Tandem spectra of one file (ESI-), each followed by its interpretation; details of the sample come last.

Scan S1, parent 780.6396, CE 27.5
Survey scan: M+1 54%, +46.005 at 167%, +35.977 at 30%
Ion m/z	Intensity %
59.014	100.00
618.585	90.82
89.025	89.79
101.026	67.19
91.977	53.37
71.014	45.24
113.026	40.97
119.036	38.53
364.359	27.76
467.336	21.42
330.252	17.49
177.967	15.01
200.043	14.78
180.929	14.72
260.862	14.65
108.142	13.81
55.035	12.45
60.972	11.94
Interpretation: C46H86NO8-; most likely C46H87NO8 as [M-H]-. No structure assigned. Class: Sphingolipids. tR 13.8 min.

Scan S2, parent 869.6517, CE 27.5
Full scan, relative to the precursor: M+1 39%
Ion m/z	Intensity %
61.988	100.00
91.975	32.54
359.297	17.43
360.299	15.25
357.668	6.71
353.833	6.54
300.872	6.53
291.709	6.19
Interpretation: No confident match or formula. tR 13.5 min.

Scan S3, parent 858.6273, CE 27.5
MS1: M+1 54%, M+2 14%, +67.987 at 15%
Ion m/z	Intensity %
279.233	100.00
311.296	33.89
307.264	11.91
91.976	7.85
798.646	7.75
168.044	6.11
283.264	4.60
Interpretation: C47H89NO10P-; most likely C46H88NO8P as [M+HCOO]-. No structure assigned. Class: Glycerophospholipids. tR 13.9 min.

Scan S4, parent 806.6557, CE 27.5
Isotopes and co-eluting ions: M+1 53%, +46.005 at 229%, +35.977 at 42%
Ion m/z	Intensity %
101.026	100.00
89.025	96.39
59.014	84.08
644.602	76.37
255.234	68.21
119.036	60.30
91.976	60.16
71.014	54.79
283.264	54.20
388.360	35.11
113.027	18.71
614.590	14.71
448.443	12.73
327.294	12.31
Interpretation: C48H88NO8-; most likely C48H89NO8 as [M-H]-. No structure assigned. tR 13.6 min.

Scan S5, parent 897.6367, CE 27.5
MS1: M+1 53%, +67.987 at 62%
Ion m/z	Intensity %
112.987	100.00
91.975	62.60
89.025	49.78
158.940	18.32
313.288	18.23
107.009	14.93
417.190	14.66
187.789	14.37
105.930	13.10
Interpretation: No confident match or formula. tR 13.6 min.

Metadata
Species: Mus musculus
MS platform: Thermo Q Exactive Orbitrap
Material: blood plasma
Treatment: vehicle
Medium: high-fat diet
This injection: chromatography: Reversed phase; Thermo Acclaim C30 (150 x 2.1mm,3um); diet: HFD; sample source: Plasma
Project: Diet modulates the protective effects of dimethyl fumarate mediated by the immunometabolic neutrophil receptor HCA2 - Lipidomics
